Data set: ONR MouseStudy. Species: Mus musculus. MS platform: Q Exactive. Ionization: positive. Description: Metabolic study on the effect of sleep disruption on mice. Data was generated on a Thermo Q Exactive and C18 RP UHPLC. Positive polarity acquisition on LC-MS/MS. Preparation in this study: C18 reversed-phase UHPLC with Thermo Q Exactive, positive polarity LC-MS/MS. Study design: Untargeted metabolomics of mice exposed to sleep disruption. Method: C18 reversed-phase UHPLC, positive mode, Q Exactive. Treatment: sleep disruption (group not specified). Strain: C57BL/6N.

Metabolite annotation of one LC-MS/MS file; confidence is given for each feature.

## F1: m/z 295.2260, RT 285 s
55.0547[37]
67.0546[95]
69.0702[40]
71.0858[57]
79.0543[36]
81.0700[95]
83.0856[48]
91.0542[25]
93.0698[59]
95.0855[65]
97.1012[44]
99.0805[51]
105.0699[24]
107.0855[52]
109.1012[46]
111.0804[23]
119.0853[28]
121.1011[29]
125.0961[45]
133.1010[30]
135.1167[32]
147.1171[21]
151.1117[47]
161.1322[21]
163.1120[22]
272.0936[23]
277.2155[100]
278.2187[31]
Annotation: Ion formula C18H31O3+; adduct and structure open. (p = 1.00).
Assigned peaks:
- 277.2155 C18H29O2+ (loss of H2O)
- 163.1120 C11H15O+
- 161.1322 C12H17+
- 151.1117 C10H15O+
- 147.1171 C11H15+
- 135.1167 C10H15+
- 133.1010 C10H13+
- 125.0961 C8H13O+
- 121.1011 C9H13+
- 119.0853 C9H11+
- 111.0804 C7H11O+
- 109.1012 C8H13+
- 107.0855 C8H11+
- 105.0699 C8H9+
- 99.0805 C6H11O+
- 97.1012 C7H13+
- 95.0855 C7H11+
- 93.0698 C7H9+
- 91.0542 C7H7+
- 83.0856 C6H11+
- 81.0700 C6H9+
- 79.0543 C6H7+
- 71.0858 C5H11+
- 69.0702 C5H9+
- 67.0546 C5H7+
- 55.0547 C4H7+

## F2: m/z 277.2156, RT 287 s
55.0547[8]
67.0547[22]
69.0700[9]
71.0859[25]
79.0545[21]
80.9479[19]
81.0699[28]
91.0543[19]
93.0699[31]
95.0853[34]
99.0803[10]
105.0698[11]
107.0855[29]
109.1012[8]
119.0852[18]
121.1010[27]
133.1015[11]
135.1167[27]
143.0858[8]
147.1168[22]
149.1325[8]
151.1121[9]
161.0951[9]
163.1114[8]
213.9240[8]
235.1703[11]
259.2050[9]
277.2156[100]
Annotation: Ion formula C18H29O2+; adduct and structure open. (p = 1.00).
Assigned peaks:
- 277.2156 C18H29O2+ precursor
- 259.2050 C18H27O+ (loss of H2O)
- 235.1703 C15H23O2+ (loss of C3H6)
- 163.1114 C11H15O+
- 161.0951 C11H13O+
- 151.1121 C10H15O+
- 149.1325 C11H17+
- 147.1168 C11H15+
- 143.0858 C11H11+
- 135.1167 C10H15+
- 133.1015 C10H13+
- 121.1010 C9H13+
- 119.0852 C9H11+
- 109.1012 C8H13+
- 107.0855 C8H11+
- 105.0698 C8H9+
- 99.0803 C6H11O+
- 95.0853 C7H11+
- 93.0699 C7H9+
- 91.0543 C7H7+
- 81.0699 C6H9+
- 79.0545 C6H7+
- 71.0859 C5H11+
- 69.0700 C5H9+
- 67.0547 C5H7+
- 55.0547 C4H7+

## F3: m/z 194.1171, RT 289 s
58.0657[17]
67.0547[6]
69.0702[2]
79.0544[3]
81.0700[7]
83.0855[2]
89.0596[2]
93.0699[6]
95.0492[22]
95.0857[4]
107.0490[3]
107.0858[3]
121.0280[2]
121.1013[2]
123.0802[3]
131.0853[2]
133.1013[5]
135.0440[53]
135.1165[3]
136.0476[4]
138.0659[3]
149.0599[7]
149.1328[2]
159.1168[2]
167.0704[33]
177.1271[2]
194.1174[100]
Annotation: Ion formula C11H16NO2+; adduct and structure open. (p = 0.97).
Assigned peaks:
- 194.1174 C11H16NO2+ precursor
- 149.0599 C9H9O2+ (loss of C2H7N)
- 135.1165 C10H15+ (loss of CHNO2)
- 135.0440 C8H7O2+ (loss of C3H9N)
- 133.1013 C10H13+ (loss of CH3NO2)
- 123.0802 C8H11O+ (loss of C3H5NO)
- 107.0858 C8H11+ (loss of C3H5NO2)
- 107.0490 C7H7O+ (loss of C4H9NO)
- 95.0857 C7H11+ (loss of C4H5NO2)
- 95.0492 C6H7O+ (loss of C5H9NO)
- 93.0699 C7H9+
- 81.0700 C6H9+
- 79.0544 C6H7+
- 67.0547 C5H7+
- 58.0657 C3H8N+

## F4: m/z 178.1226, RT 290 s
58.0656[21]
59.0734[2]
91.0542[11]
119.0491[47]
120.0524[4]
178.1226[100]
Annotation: Ion formula C11H16NO+; adduct and structure open. (p = 1.00).
Assigned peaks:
- 178.1226 C11H16NO+ precursor
- 119.0491 C8H7O+ (loss of C3H9N)
- 91.0542 C7H7+ (loss of C4H9NO)
- 58.0656 C3H8N+
Chance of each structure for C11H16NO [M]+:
- (3-formylphenyl)methyl-trimethylazanium, C[N+](C)(C)Cc1cccc(C=O)c1 0.34
- (2-formylphenyl)methyl-trimethylazanium, C[N+](C)(C)Cc1ccccc1C=O 0.27
- trimethyl(phenacyl)azanium, C[N+](C)(C)CC(=O)c1ccccc1 0.16
- (4-formylphenyl)methyl-trimethylazanium, C[N+](C)(C)Cc1ccc(C=O)cc1 0.04
- not listed 0.19

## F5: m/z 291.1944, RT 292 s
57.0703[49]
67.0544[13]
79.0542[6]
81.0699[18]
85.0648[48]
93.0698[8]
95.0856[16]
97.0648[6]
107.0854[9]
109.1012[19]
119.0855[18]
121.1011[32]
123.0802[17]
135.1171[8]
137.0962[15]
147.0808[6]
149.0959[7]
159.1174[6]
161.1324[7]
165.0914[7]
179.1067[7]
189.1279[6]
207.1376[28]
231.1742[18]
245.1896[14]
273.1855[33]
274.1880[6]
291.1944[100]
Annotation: Ion formula C18H27O3+; adduct and structure open. (p = 0.99).
Assigned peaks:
- 291.1944 C18H27O3+ precursor
- 273.1855 C18H25O2+ (loss of H2O)
- 245.1896 C17H25O+ (loss of CH2O2)
- 231.1742 C16H23O+ (loss of C2H4O2)
- 207.1376 C13H19O2+ (loss of C5H8O)
- 189.1279 C13H17O+
- 179.1067 C11H15O2+
- 165.0914 C10H13O2+
- 161.1324 C12H17+
- 159.1174 C12H15+
- 149.0959 C10H13O+
- 147.0808 C10H11O+
- 137.0962 C9H13O+
- 135.1171 C10H15+
- 123.0802 C8H11O+
- 121.1011 C9H13+
- 119.0855 C9H11+
- 109.1012 C8H13+
- 107.0854 C8H11+
- 97.0648 C6H9O+
- 95.0856 C7H11+
- 93.0698 C7H9+
- 85.0648 C5H9O+
- 81.0699 C6H9+
- 79.0542 C6H7+
- 67.0544 C5H7+
- 57.0703 C4H9+

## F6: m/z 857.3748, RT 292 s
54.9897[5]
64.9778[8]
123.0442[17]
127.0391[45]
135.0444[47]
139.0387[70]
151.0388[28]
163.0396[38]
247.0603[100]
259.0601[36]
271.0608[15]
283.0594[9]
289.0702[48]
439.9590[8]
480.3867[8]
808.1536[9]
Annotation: No annotation.

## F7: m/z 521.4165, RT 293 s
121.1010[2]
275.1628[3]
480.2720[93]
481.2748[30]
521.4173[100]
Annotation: Unknown.

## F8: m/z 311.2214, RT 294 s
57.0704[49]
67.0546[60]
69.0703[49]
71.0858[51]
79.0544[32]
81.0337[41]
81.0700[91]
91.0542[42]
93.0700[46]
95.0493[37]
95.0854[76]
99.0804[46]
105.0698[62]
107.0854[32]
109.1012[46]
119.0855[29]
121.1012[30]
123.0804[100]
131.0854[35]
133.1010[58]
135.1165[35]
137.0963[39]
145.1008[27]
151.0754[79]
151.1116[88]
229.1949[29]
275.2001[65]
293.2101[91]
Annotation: Ion formula C18H31O4+; adduct and structure open. (p = 1.00).
Assigned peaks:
- 293.2101 C18H29O3+ (loss of H2O)
- 275.2001 C18H27O2+ (loss of 2 H2O)
- 229.1949 C17H25+ (loss of CH6O4)
- 151.1116 C10H15O+
- 151.0754 C9H11O2+
- 145.1008 C11H13+
- 137.0963 C9H13O+
- 135.1165 C10H15+
- 133.1010 C10H13+
- 131.0854 C10H11+
- 123.0804 C8H11O+
- 121.1012 C9H13+
- 119.0855 C9H11+
- 109.1012 C8H13+
- 107.0854 C8H11+
- 105.0698 C8H9+
- 99.0804 C6H11O+
- 95.0854 C7H11+
- 95.0493 C6H7O+
- 93.0700 C7H9+
- 91.0542 C7H7+
- 81.0700 C6H9+
- 81.0337 C5H5O+
- 79.0544 C6H7+
- 71.0858 C5H11+
- 69.0703 C5H9+
- 67.0546 C5H7+
- 57.0704 C4H9+

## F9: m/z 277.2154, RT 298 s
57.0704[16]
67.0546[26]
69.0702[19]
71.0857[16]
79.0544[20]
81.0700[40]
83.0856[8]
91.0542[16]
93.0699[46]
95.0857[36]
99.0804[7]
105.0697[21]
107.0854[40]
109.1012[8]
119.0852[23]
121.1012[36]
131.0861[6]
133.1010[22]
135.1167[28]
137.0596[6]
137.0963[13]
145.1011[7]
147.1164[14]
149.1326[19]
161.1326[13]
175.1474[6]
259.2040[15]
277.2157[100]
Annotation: Ion formula C18H29O2+; adduct and structure open. (p = 1.00).
Assigned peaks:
- 277.2157 C18H29O2+ precursor
- 259.2040 C18H27O+ (loss of H2O)
- 175.1474 C13H19+
- 161.1326 C12H17+
- 149.1326 C11H17+
- 147.1164 C11H15+
- 145.1011 C11H13+
- 137.0963 C9H13O+
- 137.0596 C8H9O2+
- 135.1167 C10H15+
- 133.1010 C10H13+
- 131.0861 C10H11+
- 121.1012 C9H13+
- 119.0852 C9H11+
- 109.1012 C8H13+
- 107.0854 C8H11+
- 105.0697 C8H9+
- 99.0804 C6H11O+
- 95.0857 C7H11+
- 93.0699 C7H9+
- 91.0542 C7H7+
- 83.0856 C6H11+
- 81.0700 C6H9+
- 79.0544 C6H7+
- 71.0857 C5H11+
- 69.0702 C5H9+
- 67.0546 C5H7+
- 57.0704 C4H9+

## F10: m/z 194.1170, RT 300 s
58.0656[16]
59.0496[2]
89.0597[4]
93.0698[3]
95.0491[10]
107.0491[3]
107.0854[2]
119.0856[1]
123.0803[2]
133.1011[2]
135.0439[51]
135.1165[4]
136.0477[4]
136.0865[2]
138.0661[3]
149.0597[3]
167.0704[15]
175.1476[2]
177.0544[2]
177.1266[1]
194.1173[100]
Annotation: Ion formula C11H16NO2+; adduct and structure open. (p = 0.97).
Assigned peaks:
- 194.1173 C11H16NO2+ precursor
- 149.0597 C9H9O2+ (loss of C2H7N)
- 135.1165 C10H15+ (loss of CHNO2)
- 135.0439 C8H7O2+ (loss of C3H9N)
- 133.1011 C10H13+ (loss of CH3NO2)
- 107.0491 C7H7O+ (loss of C4H9NO)
- 95.0491 C6H7O+ (loss of C5H9NO)
- 93.0698 C7H9+
- 58.0656 C3H8N+

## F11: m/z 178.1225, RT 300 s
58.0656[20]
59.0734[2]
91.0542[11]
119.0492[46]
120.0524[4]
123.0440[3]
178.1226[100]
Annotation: Ion formula C11H16NO+; adduct and structure open. (p = 1.00).
Assigned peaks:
- 178.1226 C11H16NO+ precursor
- 119.0492 C8H7O+ (loss of C3H9N)
- 91.0542 C7H7+ (loss of C4H9NO)
- 58.0656 C3H8N+
Chance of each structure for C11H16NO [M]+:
- (3-formylphenyl)methyl-trimethylazanium, C[N+](C)(C)Cc1cccc(C=O)c1 0.34
- (2-formylphenyl)methyl-trimethylazanium, C[N+](C)(C)Cc1ccccc1C=O 0.27
- trimethyl(phenacyl)azanium, C[N+](C)(C)CC(=O)c1ccccc1 0.16
- (4-formylphenyl)methyl-trimethylazanium, C[N+](C)(C)Cc1ccc(C=O)cc1 0.04
- not listed 0.19

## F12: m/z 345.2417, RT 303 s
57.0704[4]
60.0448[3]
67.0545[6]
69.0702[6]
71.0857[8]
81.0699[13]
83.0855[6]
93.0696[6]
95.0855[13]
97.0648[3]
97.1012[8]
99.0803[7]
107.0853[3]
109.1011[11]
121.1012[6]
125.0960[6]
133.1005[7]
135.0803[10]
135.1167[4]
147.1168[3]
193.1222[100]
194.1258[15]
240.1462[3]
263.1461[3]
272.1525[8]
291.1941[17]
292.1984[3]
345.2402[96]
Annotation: Ion formula C22H33O3+; adduct and structure open. (p = 0.98).
Assigned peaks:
- 345.2402 C22H33O3+ precursor
- 291.1941 C18H27O3+ (loss of C4H6)
- 193.1222 C12H17O2+
- 135.0803 C9H11O+
- 133.1005 C10H13+
- 125.0960 C8H13O+
- 121.1012 C9H13+
- 109.1011 C8H13+
- 99.0803 C6H11O+
- 97.1012 C7H13+
- 95.0855 C7H11+
- 93.0696 C7H9+
- 83.0855 C6H11+
- 81.0699 C6H9+
- 71.0857 C5H11+
- 69.0702 C5H9+
- 67.0545 C5H7+

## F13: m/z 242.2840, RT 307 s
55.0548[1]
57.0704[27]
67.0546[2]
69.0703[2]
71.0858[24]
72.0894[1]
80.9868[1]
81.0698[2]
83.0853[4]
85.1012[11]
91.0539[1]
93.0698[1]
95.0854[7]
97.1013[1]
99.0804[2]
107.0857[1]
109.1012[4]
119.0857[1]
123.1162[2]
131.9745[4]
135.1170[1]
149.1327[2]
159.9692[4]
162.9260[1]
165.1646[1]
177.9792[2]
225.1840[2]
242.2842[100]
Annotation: Ion formula C16H36N+; adduct and structure open. (p = 1.00).
Assigned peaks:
- 242.2842 C16H36N+ precursor
- 97.1013 C7H13+
- 85.1012 C6H13+
- 83.0853 C6H11+
- 71.0858 C5H11+
- 69.0703 C5H9+
- 57.0704 C4H9+
- 55.0548 C4H7+

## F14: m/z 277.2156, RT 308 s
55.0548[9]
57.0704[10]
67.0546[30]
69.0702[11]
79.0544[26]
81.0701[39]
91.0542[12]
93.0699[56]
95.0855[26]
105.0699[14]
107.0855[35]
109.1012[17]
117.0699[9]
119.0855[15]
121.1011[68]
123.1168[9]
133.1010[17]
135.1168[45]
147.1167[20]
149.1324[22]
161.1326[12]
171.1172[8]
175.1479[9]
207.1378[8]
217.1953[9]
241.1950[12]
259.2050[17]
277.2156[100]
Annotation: Ion formula C18H29O2+; adduct and structure open. (p = 1.00).
Assigned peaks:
- 277.2156 C18H29O2+ precursor
- 259.2050 C18H27O+ (loss of H2O)
- 241.1950 C18H25+ (loss of 2 H2O)
- 217.1953 C16H25+ (loss of C2H4O2)
- 207.1378 C13H19O2+ (loss of C5H10)
- 175.1479 C13H19+
- 161.1326 C12H17+
- 149.1324 C11H17+
- 147.1167 C11H15+
- 135.1168 C10H15+
- 133.1010 C10H13+
- 123.1168 C9H15+
- 121.1011 C9H13+
- 119.0855 C9H11+
- 117.0699 C9H9+
- 109.1012 C8H13+
- 107.0855 C8H11+
- 105.0699 C8H9+
- 95.0855 C7H11+
- 93.0699 C7H9+
- 91.0542 C7H7+
- 81.0701 C6H9+
- 79.0544 C6H7+
- 69.0702 C5H9+
- 67.0546 C5H7+
- 57.0704 C4H9+
- 55.0548 C4H7+

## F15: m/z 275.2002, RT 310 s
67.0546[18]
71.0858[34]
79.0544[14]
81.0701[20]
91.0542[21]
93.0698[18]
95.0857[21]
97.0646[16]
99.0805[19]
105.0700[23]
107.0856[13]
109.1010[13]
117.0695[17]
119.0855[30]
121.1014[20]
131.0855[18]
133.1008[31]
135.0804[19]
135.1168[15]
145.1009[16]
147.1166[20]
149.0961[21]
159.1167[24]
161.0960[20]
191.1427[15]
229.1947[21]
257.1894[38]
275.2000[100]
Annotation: Ion formula C18H27O2+; adduct and structure open. (p = 1.00).
Assigned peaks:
- 275.2000 C18H27O2+ precursor
- 257.1894 C18H25O+ (loss of H2O)
- 229.1947 C17H25+ (loss of CH2O2)
- 191.1427 C13H19O+ (loss of C5H8O)
- 161.0960 C11H13O+
- 159.1167 C12H15+
- 149.0961 C10H13O+
- 147.1166 C11H15+
- 145.1009 C11H13+
- 135.1168 C10H15+
- 135.0804 C9H11O+
- 133.1008 C10H13+
- 131.0855 C10H11+
- 121.1014 C9H13+
- 119.0855 C9H11+
- 117.0695 C9H9+
- 109.1010 C8H13+
- 107.0856 C8H11+
- 105.0700 C8H9+
- 99.0805 C6H11O+
- 97.0646 C6H9O+
- 95.0857 C7H11+
- 93.0698 C7H9+
- 91.0542 C7H7+
- 81.0701 C6H9+
- 79.0544 C6H7+
- 71.0858 C5H11+
- 67.0546 C5H7+
